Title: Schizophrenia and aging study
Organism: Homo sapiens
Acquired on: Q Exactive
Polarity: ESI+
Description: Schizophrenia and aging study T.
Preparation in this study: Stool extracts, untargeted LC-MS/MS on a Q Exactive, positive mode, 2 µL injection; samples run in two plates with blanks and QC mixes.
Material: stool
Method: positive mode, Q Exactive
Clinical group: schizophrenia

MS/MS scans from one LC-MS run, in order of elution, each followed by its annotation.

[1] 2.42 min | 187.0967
MAIN PEAKS [above 15% of base peak]:
151.0754 [C9H11O2+ (2 H2O lost)] / 141.0913 [C8H13O2+ (CH2O2 lost)] / 123.0806 [C8H11O+ (CH2O2 + H2O lost)] / 95.0855 [C7H11+ (C2H4O4 lost)] / 81.0700 [C6H9+ (C3H6O4 lost)]
OTHER PEAKS [below 15%]:
187.0969 [precursor] / 169.0858 [C9H13O3+ (H2O lost)] / 124.0840 / 105.0700 [C8H9+ (CH6O4 lost)] / 79.0544 [C6H7+ (C3H8O4 lost)]
Call: Ion formula C9H15O4+; adduct and structure open.

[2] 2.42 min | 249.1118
MAIN PEAKS [above 15% of base peak]:
249.1120 [precursor] / 187.0756 [C12H11O2+ (C2H6O2 lost)] / 159.0804 [C11H11O+ (C3H6O3 lost)]
OTHER PEAKS [below 15%]:
231.1015 [C14H15O3+ (H2O lost)] / 204.0785 [C12H12O3+•] / 189.0912 [C12H13O2+ (C2H4O2 lost)] / 161.0960 [C11H13O+ (C3H4O3 lost)] / 157.0647 [C11H9O+ (C3H8O3 lost)] / 131.0858 [C10H11+ (C4H6O4 lost)] / 129.0700 [C10H9+ (C4H8O4 lost)]
Call: Ion formula C14H17O4+; adduct and structure open.

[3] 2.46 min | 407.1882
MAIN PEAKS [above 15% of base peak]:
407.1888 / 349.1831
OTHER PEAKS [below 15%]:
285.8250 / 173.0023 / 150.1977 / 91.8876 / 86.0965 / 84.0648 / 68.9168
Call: No confident match or formula.

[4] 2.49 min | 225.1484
MAIN PEAKS [above 15% of base peak]:
207.1382 [C13H19O2+ (H2O lost)] / 149.0962 [C10H13O+ (C3H8O2 lost)] / 139.0756 [C8H11O2+ (C5H10O lost)] / 125.0962 [C8H13O+ (C5H8O2 lost)] / 123.0805 [C8H11O+ (C5H10O2 lost)] / 121.1013 [C9H13+ (C4H8O3 lost)] / 119.0857 [C9H11+ (C4H10O3 lost)] / 107.0856 [C8H11+ (C5H10O3 lost)] / 99.0440 [C5H7O2+ (C8H14O lost)] / 90.9766
Call: Ion formula C13H21O3+; adduct and structure open.

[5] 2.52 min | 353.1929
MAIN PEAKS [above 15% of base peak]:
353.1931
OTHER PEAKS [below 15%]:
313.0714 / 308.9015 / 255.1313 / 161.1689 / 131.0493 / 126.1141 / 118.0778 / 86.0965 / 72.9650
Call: No confident match or formula.

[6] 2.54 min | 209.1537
MAIN PEAKS [above 15% of base peak]:
209.1538 [precursor] / 153.0910 [C9H13O2+ (C4H8 lost)] / 151.1118 [C10H15O+ (C3H6O lost)] / 149.0597 / 133.1014 [C10H13+ (C3H8O2 lost)] / 123.0805 [C8H11O+ (C5H10O lost)] / 109.0648 [C7H9O+ (C6H12O lost)] / 99.0805 [C6H11O+ (C7H10O lost)] / 99.0440 [C5H7O2+ (C8H14 lost)] / 71.0494 [C4H7O+ (C9H14O lost)]
Call: Ion formula C13H21O2+; adduct and structure open.

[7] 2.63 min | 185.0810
MAIN PEAKS [above 15% of base peak]:
185.0810 [precursor] / 154.0625 [C8H10O3+•] / 153.0546 [C8H9O3+ (CH4O lost)] / 125.0598 [C7H9O2+ (C2H4O2 lost)]
OTHER PEAKS [below 15%]:
170.0576 / 154.0576 / 126.0914 / 121.1012 / 110.0362 / 84.9597
Call: Likely formula C9H12O4 ([M+H]+, ion C9H13O4+).
Chance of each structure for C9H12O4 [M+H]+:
- 2,4,5-trimethoxyphenol, COc1cc(OC)c(OC)cc1O: 0.20
- 3,4,5-Trimethoxyphenol, COc1cc(O)cc(OC)c1OC: 0.08
- something else: 0.72

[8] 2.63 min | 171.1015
MAIN PEAKS [above 15% of base peak]:
153.0910 [C9H13O2+ (H2O lost)] / 148.9770 / 143.1068 [C8H15O2+ (CO lost)] / 130.9666 / 125.0962 [C8H13O+ (CH2O2 lost)] / 111.0805 [C7H11O+ (C2H4O2 lost)] / 109.1012 [C8H13+ (CH2O3 lost)] / 107.0855 [C8H11+ (CH2O2 + H2O lost)] / 100.1120 / 71.0494 [C4H7O+ (C5H8O2 lost)]
Call: Likely formula C9H14O3 ([M+H]+, ion C9H15O3+).
